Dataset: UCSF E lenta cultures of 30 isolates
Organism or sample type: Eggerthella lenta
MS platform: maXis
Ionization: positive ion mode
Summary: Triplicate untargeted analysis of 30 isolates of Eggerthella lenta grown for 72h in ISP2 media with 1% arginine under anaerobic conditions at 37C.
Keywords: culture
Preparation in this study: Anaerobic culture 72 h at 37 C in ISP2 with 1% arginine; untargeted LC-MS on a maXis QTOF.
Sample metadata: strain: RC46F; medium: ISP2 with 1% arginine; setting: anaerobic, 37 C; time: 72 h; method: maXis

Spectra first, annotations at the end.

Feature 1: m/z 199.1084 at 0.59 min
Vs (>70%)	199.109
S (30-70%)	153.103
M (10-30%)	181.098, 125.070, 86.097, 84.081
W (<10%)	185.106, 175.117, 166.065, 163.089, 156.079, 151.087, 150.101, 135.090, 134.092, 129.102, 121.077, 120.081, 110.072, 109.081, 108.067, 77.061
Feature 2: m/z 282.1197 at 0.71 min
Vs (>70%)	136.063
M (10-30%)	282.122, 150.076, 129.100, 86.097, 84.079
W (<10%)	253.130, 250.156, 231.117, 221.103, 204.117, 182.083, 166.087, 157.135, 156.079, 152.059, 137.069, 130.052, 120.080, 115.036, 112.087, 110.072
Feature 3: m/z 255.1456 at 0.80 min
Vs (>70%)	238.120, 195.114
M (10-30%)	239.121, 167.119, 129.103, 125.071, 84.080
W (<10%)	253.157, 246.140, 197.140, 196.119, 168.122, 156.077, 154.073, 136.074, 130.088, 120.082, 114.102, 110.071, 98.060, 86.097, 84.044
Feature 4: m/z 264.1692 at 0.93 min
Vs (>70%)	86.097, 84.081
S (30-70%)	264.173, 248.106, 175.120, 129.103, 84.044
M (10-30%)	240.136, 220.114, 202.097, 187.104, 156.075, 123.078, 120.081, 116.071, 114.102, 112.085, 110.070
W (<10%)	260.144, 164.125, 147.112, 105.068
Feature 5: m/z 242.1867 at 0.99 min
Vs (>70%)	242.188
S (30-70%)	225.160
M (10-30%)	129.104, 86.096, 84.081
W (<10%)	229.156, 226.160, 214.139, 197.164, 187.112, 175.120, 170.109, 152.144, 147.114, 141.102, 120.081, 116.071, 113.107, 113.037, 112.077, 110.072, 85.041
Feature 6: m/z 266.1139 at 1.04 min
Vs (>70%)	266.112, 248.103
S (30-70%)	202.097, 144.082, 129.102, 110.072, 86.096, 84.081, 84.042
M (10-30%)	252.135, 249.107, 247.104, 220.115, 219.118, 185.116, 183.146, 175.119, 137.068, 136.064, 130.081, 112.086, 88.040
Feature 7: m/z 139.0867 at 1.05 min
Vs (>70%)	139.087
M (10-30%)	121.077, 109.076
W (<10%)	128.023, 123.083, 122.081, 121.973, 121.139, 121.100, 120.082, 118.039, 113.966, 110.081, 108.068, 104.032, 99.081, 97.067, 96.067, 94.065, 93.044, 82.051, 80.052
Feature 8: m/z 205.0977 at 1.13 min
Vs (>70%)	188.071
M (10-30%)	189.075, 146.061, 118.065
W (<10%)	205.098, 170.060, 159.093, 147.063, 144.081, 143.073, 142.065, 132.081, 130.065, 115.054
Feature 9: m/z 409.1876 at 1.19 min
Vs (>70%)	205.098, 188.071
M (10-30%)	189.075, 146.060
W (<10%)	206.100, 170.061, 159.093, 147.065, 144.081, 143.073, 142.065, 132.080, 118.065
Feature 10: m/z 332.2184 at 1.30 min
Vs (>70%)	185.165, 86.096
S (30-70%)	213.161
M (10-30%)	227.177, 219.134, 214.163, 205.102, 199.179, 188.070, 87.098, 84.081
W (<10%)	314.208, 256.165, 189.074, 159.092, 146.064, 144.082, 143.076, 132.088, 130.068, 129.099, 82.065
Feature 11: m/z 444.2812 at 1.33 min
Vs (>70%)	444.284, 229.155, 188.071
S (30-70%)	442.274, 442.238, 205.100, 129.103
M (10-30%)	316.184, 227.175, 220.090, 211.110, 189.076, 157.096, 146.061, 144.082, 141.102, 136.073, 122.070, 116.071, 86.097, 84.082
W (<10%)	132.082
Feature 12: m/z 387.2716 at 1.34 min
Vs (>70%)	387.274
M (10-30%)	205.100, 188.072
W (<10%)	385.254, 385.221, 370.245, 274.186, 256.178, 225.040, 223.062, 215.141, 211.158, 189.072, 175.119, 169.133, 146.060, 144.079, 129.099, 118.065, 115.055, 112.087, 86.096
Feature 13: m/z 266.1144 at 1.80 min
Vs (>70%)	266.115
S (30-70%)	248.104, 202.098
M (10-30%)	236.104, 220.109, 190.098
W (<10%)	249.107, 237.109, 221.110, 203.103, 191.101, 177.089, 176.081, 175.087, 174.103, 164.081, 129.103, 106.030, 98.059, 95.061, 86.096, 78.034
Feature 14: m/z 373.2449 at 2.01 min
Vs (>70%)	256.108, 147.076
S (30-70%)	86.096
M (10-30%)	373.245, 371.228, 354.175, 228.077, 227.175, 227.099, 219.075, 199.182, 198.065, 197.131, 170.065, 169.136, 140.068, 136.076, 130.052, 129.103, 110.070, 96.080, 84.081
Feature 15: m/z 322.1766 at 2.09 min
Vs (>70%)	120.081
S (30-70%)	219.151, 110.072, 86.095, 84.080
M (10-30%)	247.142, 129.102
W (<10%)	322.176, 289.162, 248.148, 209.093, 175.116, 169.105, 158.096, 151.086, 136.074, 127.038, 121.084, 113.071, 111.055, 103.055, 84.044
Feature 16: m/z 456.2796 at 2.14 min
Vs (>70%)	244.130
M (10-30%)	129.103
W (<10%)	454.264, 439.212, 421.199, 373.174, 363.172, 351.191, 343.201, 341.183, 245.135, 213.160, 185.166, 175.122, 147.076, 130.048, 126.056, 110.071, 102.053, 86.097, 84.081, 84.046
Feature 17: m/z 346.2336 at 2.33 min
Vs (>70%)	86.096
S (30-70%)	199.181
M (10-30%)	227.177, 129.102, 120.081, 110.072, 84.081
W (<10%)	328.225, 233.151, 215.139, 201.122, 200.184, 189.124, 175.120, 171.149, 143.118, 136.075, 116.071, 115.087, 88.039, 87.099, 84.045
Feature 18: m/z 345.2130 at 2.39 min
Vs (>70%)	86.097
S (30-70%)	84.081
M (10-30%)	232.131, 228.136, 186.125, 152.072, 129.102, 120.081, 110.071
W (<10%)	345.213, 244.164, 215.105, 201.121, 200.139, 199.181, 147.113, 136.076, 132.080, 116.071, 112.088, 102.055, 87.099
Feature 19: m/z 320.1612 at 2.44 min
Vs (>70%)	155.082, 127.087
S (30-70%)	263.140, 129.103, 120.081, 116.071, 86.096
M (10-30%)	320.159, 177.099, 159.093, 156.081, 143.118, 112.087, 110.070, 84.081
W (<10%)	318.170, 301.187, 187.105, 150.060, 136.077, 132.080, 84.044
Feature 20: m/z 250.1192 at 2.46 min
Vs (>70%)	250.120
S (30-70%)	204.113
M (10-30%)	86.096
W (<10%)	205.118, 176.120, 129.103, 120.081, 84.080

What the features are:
1 (199.1084): Composition C9H15N2O3+; not identified further.
Fragment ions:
- 199.109 precursor
- 181.098 C9H13N2O2+
- 153.103 C8H13N2O+
- 151.087 C8H11N2O+
- 129.102 C6H13N2O+
- 125.070 C6H9N2O+
- 121.077 C7H9N2+
- 120.081 C8H10N+
- 86.097 C5H12N+
- 84.081 C5H10N+
2 (282.1197): Composition C11H16N5O4+; not identified further.
Fragment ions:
- 282.122 precursor
- 221.103 C10H13N4O2+
- 166.087 C9H12NO2+
- 150.076 C5H12NO4+
- 136.063 C5H6N5+
- 112.087 C5H10N3+
- 86.097 C5H12N+
3 (255.1456): Tentative composition C11H19N4O3+.
Fragment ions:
- 238.120 C11H16N3O3+
- 195.114 C10H15N2O2+
- 167.119 C9H15N2O+
- 156.077 C6H10N3O2+
- 129.103 C6H13N2O+
- 125.071 C6H9N2O+
- 120.082 C8H10N+
- 110.071 C5H8N3+
- 98.060 C5H8NO+
- 86.097 C5H12N+
- 84.080 C5H10N+
4 (264.1692): Composition C12H23N3NaO2+; not identified further. Another ion of the same compound would help confirm this.
Fragment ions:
- 175.120 C9H16N2Na+
- 156.075 C4H11N3NaO2+
- 147.112 C6H15N2O2+
- 129.103 C6H13N2O+
- 123.078 C6H12NaO+
- 120.081 C8H10N+
- 116.071 C5H10NO2+
- 112.085 C3H11N3Na+
- 86.097 C5H12N+
- 84.081 C5H10N+
- 84.044 C4H6NO+
5 (242.1867): C12H24N3O2+; most likely C12H23N3O2 as [M+H]+. No structure assigned.
Structure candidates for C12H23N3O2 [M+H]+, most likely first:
- 3-(4-aminobutyl)-6-(2-methylpropyl)piperazine-2,5-dione, CC(C)CC1NC(=O)C(CCCCN)NC1=O: 0.40
- 3-(4-aminobutyl)-6-[(2S)-butan-2-yl]piperazine-2,5-dione, CCC(C)C1NC(=O)C(CCCCN)NC1=O (in silico): 0.10
- something else: 0.50
Fragment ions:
- 242.188 precursor
- 225.160 C12H21N2O2+
- 197.164 C11H21N2O+
- 152.144 C10H18N+
- 141.102 C7H13N2O+
- 120.081 C8H10N+
- 116.071 C5H10NO2+
- 113.107 C6H13N2+
- 112.077 C6H10NO+
- 110.072 C5H8N3+
- 86.096 C5H12N+
- 85.041 C3H5N2O+
- 84.081 C5H10N+
6 (266.1139): Tentative composition C12H16N3O4+.
Structure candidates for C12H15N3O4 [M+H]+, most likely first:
- O=C(O)C(Cc1cnc[nH]1)NCc1ccc(CO)o1: 0.18
- something else: 0.82
Fragment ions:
- 266.112 precursor
- 248.103 C12H14N3O3+
- 202.097 C11H12N3O+
- 144.082 C10H10N+
- 136.064 C7H8N2O+•
- 129.102 C6H13N2O+
- 112.086 C5H10N3+
- 110.072 C5H8N3+
- 88.040 C3H6NO2+
- 86.096 C5H12N+
- 84.081 C5H10N+
7 (139.0867): C7H11N2O+; most likely C7H10N2O as [M+H]+. No structure assigned.
Structure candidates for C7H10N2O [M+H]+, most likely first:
- 2-(3-methylpyrazin-2-yl)ethanol, Cc1nccnc1CCO: 0.30
- 2-(6-methylpyrazin-2-yl)ethanol, Cc1cncc(CCO)n1: 0.21
- 2-(5-methylpyrazin-2-yl)ethanol, Cc1cnc(CCO)cn1: 0.05
- 3-(2-methyl-1H-imidazol-5-yl)prop-2-en-1-ol, Cc1ncc(C=CCO)[nH]1: 0.03
- something else: 0.41
Fragment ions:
- 139.087 precursor
- 121.077 C7H9N2+
- 109.076 C6H9N2+
- 99.081 C6H11O+
- 94.065 C6H8N+
8 (205.0977): [M+H]+ of Tryptophan (C11H12N2O2); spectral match. NC(Cc1c[nH]c2ccccc12)C(=O)O Alternative with the same formula: O=C(O)CNCc1c[nH]c2ccccc12.
Fragment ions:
- 205.098 precursor
- 188.071 C11H10NO2+
- 170.060 C11H8NO+
- 159.093 C10H11N2+
- 146.061 C9H8NO+
- 144.081 C10H10N+
- 142.065 C10H8N+
- 132.081 C9H10N+
- 130.065 C9H8N+
- 118.065 C8H8N+
- 115.054 C9H7+
9 (409.1876): Composition C22H25N4O4+; not identified further. Likely class: Indoles and derivatives.
Fragment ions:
- 205.098 C11H13N2O2+
- 188.071 C11H10NO2+
- 159.093 C10H11N2+
- 146.060 C9H8NO+
- 144.081 C10H10N+
- 142.065 C10H8N+
- 132.080 C9H10N+
- 118.065 C8H8N+
10 (332.2184): C15H30N3O5+; most likely C15H29N3O5 as [M+H]+. No structure assigned.
Fragment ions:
- 314.208 C15H28N3O4+
- 256.165 C12H22N3O3+
- 227.177 C12H23N2O2+
- 219.134 C9H19N2O4+
- 213.161 C11H21N2O2+
- 185.165 C10H21N2O+
- 159.092 C10H11N2+
- 144.082 C10H10N+
- 86.096 C5H12N+
- 84.081 C5H10N+
- 82.065 C5H8N+
11 (444.2812): C20H38N5O6+; most likely C20H37N5O6 as [M+H]+. No structure assigned.
Fragment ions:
- 444.284 precursor
- 229.155 C11H21N2O3+
- 227.175 C12H23N2O2+
- 211.110 C13H13N3+•
- 188.071 C11H10NO2+
- 146.061 C9H8NO+
- 141.102 C7H13N2O+
- 136.073 C3H10N3O3+
- 132.082 C9H10N+
- 129.103 C6H13N2O+
- 116.071 C5H10NO2+
- 86.097 C5H12N+
- 84.082 C5H10N+
12 (387.2716): C17H35N6O4+; most likely C17H34N6O4 as [M+H]+. No structure assigned.
Fragment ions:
- 387.274 precursor
- 370.245 C17H32N5O4+
- 274.186 C11H24N5O3+
- 256.178 C11H22N5O2+
- 188.072 C11H10NO2+
- 175.119 C6H15N4O2+
- 169.133 C9H17N2O+
- 146.060 C9H8NO+
- 118.065 C8H8N+
- 115.055 C9H7+
- 112.087 C5H10N3+
- 86.096 C5H12N+
13 (266.1144): C12H16N3O4+; most likely C12H15N3O4 as [M+H]+. No structure assigned.
Fragment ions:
- 266.115 precursor
- 248.104 C12H14N3O3+
- 236.104 C11H14N3O3+
- 220.109 C11H14N3O2+
- 202.098 C11H12N3O+
- 190.098 C10H12N3O+
- 176.081 C9H10N3O+
- 95.061 C5H7N2+
- 86.096 C5H12N+
- 78.034 C5H4N+
14 (373.2449): C17H33N4O5+; most likely C17H32N4O5 as [M+H]+. No structure assigned.
Fragment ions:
- 373.245 precursor
- 227.175 C12H23N2O2+
- 199.182 C11H23N2O+
- 198.065 C8H10N2O4+•
- 147.076 C5H11N2O3+
- 136.076 C8H10NO+
- 130.052 C8H6N2+•
- 129.103 C6H13N2O+
- 86.096 C5H12N+
- 84.081 C5H10N+
15 (322.1766): C16H24N3O4+; most likely C16H23N3O4 as [M+H]+. No structure assigned.
Structure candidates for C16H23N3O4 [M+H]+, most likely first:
- Phe-Val-Gly, CC(C)C(NC(=O)C(N)Cc1ccccc1)C(=O)NCC(=O)O: 0.17
- Val-Phe-Gly, CC(C)C(N)C(=O)NC(Cc1ccccc1)C(=O)NCC(=O)O: 0.08
- Phe-Gly-Val, CC(C)C(NC(=O)CNC(=O)C(N)Cc1ccccc1)C(=O)O: 0.04
- something else: 0.71
Fragment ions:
- 322.176 precursor
- 209.093 C10H13N2O3+
- 158.096 C11H12N+
- 129.102 C6H13N2O+
- 127.038 C4H5N3O2+•
- 120.081 C8H10N+
- 113.071 C5H9N2O+
- 111.055 C5H7N2O+
- 110.072 C5H8N3+
- 103.055 C8H7+
- 84.080 C5H10N+
- 84.044 C4H6NO+
16 (456.2796): C21H38N5O6+; most likely C21H37N5O6 as [M+H]+. No structure assigned.
Fragment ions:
- 244.130 C10H18N3O4+
- 129.103 C6H13N2O+
- 110.071 C5H8N3+
- 86.097 C5H12N+
- 84.081 C5H10N+
17 (346.2336): C16H32N3O5+; most likely C16H31N3O5 as [M+H]+. No structure assigned.
Fragment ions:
- 328.225 C16H30N3O4+
- 233.151 C10H21N2O4+
- 227.177 C12H23N2O2+
- 215.139 C10H19N2O3+
- 199.181 C11H23N2O+
- 143.118 C7H15N2O+
- 136.075 C8H10NO+
- 129.102 C6H13N2O+
- 120.081 C8H10N+
- 116.071 C5H10NO2+
- 115.087 C5H11N2O+
- 110.072 C5H8N3+
- 88.039 C3H6NO2+
- 86.096 C5H12N+
- 84.081 C5H10N+
- 84.045 C4H6NO+
18 (345.2130): C15H29N4O5+; most likely C15H28N4O5 as [M+H]+. No structure assigned.
Fragment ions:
- 345.213 precursor
- 200.139 C9H18N3O2+
- 199.181 C11H23N2O+
- 186.125 C8H16N3O2+
- 152.072 C8H10NO2+
- 147.113 C6H15N2O2+
- 136.076 C8H10NO+
- 129.102 C6H13N2O+
- 120.081 C8H10N+
- 116.071 C5H10NO2+
- 112.088 C5H10N3+
- 110.071 C5H8N3+
- 102.055 C4H8NO2+
- 86.097 C5H12N+
- 84.081 C5H10N+
19 (320.1612): C16H22N3O4+; most likely C16H21N3O4 as [M+H]+. No structure assigned.
Structure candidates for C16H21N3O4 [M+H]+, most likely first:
- Gly-Phe-Pro, NCC(=O)NC(Cc1ccccc1)C(=O)N1CCCC1C(=O)O: 0.10
- Gly-Pro-Phe, NCC(=O)N1CCCC1C(=O)NC(Cc1ccccc1)C(=O)O: 0.10
- something else: 0.80
Fragment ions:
- 320.159 precursor
- 263.140 C14H19N2O3+
- 156.081 C11H10N+
- 155.082 C7H11N2O2+
- 143.118 C7H15N2O+
- 132.080 C9H10N+
- 129.103 C6H13N2O+
- 127.087 C6H11N2O+
- 120.081 C8H10N+
- 116.071 C5H10NO2+
- 112.087 C5H10N3+
- 86.096 C5H12N+
- 84.081 C5H10N+
- 84.044 C4H6NO+
20 (250.1192): Tentative composition C12H16N3O3+.
Fragment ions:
- 250.120 precursor
- 204.113 C11H14N3O+
- 129.103 C6H13N2O+
- 120.081 C8H10N+
- 86.096 C5H12N+
- 84.080 C5H10N+
